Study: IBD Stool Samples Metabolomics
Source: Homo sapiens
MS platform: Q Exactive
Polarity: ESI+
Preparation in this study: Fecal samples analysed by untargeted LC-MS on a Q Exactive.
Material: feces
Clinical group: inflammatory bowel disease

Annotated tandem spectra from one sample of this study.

{"id": "F1", "selected_ion_mz": 257.2226, "charge": "1+", "rt_s": 221, "peak_mz": [57.070, 67.055, 72.081, 81.070, 85.029, 86.097, 88.039, 95.086, 113.107, 114.092, 115.095, 127.112, 131.118, 132.122, 198.186, 199.189, 215.212, 257.222], "h": [9, 3, 13, 4, 11, 6, 4, 3, 5, 85, 5, 4, 100, 8, 10, 4, 6, 31], "label": ["C4H9+", "", "C4H10N+", "C6H9+", "C4H5O2+", "C5H12N+", "", "", "C6H13N2+", "C6H12NO+", "", "", "C6H15N2O+", "", "C12H24NO+", "", "C12H27N2O+", "C14H29N2O2+ precursor"]}
Result: C14H29N2O2+; most likely C14H28N2O2 as [M+H]+. No structure assigned. Likely class: Carboxylic acids and derivatives.
Chance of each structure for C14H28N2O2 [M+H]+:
- CCCCCCCC(=O)NCCCCNC(C)=O (in silico) 0.22
- none of these 0.78

{"id": "F2", "selected_ion_mz": 450.2964, "charge": "1+", "rt_s": 222, "peak_mz": [81.070, 91.054, 110.071, 117.070, 182.097, 197.081, 210.092, 238.123, 239.126, 353.247, 404.291, 405.294, 450.296], "h": [3, 3, 3, 4, 6, 19, 6, 100, 36, 5, 12, 3, 26], "label": ["", "", "", "", "C13H12N+", "C10H13O4+", "C14H12NO+", "C16H16NO+", "", "", "C23H38N3O3+", "", "C24H40N3O5+ precursor"]}
Result: Tentative composition C24H40N3O5+.

{"id": "F3", "selected_ion_mz": 257.2588, "charge": "1+", "rt_s": 224, "peak_mz": [60.081, 69.070, 71.086, 81.070, 85.029, 85.101, 86.097, 87.100, 95.086, 103.123, 155.143, 162.113, 240.232, 241.236, 257.259], "h": [2, 4, 4, 6, 6, 2, 100, 5, 6, 10, 7, 3, 29, 5, 93], "label": ["", "C5H9+", "C5H11+ from *CCCCC", "C6H9+", "", "C6H13+ from *CCCCCC", "C5H12N+ from *CCCCCN", "", "C7H11+", "C5H15N2+ from *NCCCCCN", "C10H19O+ from *C(=O)CCCCCCCCC", "", "C15H30NO+", "", "C15H33N2O+ precursor"]}
Result: [M+H]+ of C15H32N2O; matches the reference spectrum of C(CCN)CCNC(=O)CCCCCCCCC. No standard was run, so an isomer is possible.

{"id": "F4", "selected_ion_mz": 510.3436, "charge": "1+", "rt_s": 232, "peak_mz": [74.060, 95.086, 102.055, 107.086, 120.066, 159.117, 202.108, 209.133, 213.165, 227.143, 319.242, 320.246, 337.253, 338.256, 412.285, 430.295, 456.311, 457.313], "h": [25, 10, 32, 11, 100, 11, 12, 33, 9, 13, 38, 10, 67, 14, 17, 10, 45, 18], "label": ["", "C7H11+", "C4H8NO2+", "C8H11+", "C4H10NO3+", "C12H15+", "C9H16NO4+", "C16H17+", "C16H21+", "C16H19O+", "", "", "", "", "", "", "C28H42NO4+", ""]}
Result: Tentative: Thr-CA (C28H47NO7, [M+H]+), CC(O)C(NC(=O)CCC(C)C1CCC2C3C(O)CC4CC(O)CCC4(C)C3CC(O)C12C)C(=O)O, or a close isomer. The spectrum does not separate it from Thr-bMCA (CC(O)C(NC(=O)CCC(C)C1CCC2C3C(O)C(O)C4CC(O)CCC4(C)C3CCC12C)C(=O)O).

{"id": "F5", "selected_ion_mz": 418.2630, "charge": "1+", "rt_s": 233, "peak_mz": [67.055, 69.070, 81.070, 83.086, 95.086, 105.070, 109.101, 119.086, 121.102, 122.027, 133.102, 135.117, 137.133, 155.107, 161.133, 173.118, 179.143, 279.232], "h": [21, 24, 26, 20, 39, 12, 45, 20, 10, 100, 14, 13, 16, 53, 78, 86, 57, 11], "label": ["C5H7+", "C5H9+", "C6H9+", "C6H11+", "C7H11+", "C8H9+", "C8H13+", "C9H11+", "C9H13+", "C3H8NO2S+", "C10H13+", "C10H15+", "C10H17+", "C9H15O2+", "C12H17+", "C9H17O3+", "C12H19O+", "C18H31O2+"]}
Result: C21H40NO5S+; most likely C21H39NO5S as [M+H]+. No structure assigned.

{"id": "F6", "selected_ion_mz": 405.2637, "charge": "1+", "rt_s": 234, "peak_mz": [81.070, 95.086, 97.065, 107.086, 119.086, 126.022, 133.102, 209.133, 227.143, 268.182, 277.216, 333.221, 351.232, 352.236, 369.243, 370.246, 387.253, 405.263], "h": [26, 21, 54, 15, 14, 17, 17, 47, 19, 18, 15, 21, 43, 16, 100, 19, 23, 71], "label": ["C6H9+", "C7H11+", "C6H9O+", "C8H11+", "C9H11+", "", "C10H13+", "C16H17+", "C16H19O+", "C19H24O+•", "C18H29O2+", "C24H29O+", "C24H31O2+", "", "C24H33O3+", "", "C24H35O4+", "C24H37O5+ precursor"]}
Result: The ion is C24H37O5+.

{"id": "F7", "selected_ion_mz": 320.1891, "charge": "1+", "rt_s": 238, "peak_mz": [55.055, 69.070, 81.070, 83.086, 93.070, 95.086, 97.065, 97.101, 107.086, 111.081, 121.101, 125.096, 163.148, 171.120, 181.159, 199.170, 303.163, 320.189], "h": [13, 19, 33, 40, 15, 19, 17, 29, 27, 13, 21, 12, 100, 37, 88, 28, 49, 13], "label": ["C4H7+", "C5H9+", "C6H9+", "C6H11+", "C7H9+", "C7H11+", "C6H9O+", "C7H13+", "C8H11+", "C7H11O+", "C9H13+", "C8H13O+", "C12H19+", "C10H19S+", "C12H21O+", "C12H23O2+", "C15H27O4S+", "C15H30NO4S+ precursor"]}
Result: The ion is C15H30NO4S+.

{"id": "F8", "selected_ion_mz": 416.2471, "charge": "1+", "rt_s": 238, "peak_mz": [67.055, 81.070, 93.070, 95.086, 109.101, 121.101, 122.027, 132.012, 155.089, 161.133, 179.143, 187.079, 216.105, 230.121, 244.137, 279.232, 302.142, 416.247], "h": [16, 31, 24, 23, 18, 25, 24, 30, 15, 16, 12, 18, 16, 100, 29, 14, 12, 18], "label": ["C5H7+", "C6H9+", "C7H9+", "C7H11+", "C8H13+", "C9H13+", "C3H8NO2S+", "C4H6NO2S+", "C9H15S+", "C12H17+", "C12H19O+", "C9H15O2S+", "C10H18NO2S+", "C11H20NO2S+", "C12H22NO2S+", "C18H31O2+", "C14H24NO4S+", "C21H38NO5S+ precursor"]}
Result: C21H38NO5S+ fits the precursor and fragments; [M+H]+ of C21H37NO5S. Structure not assigned.
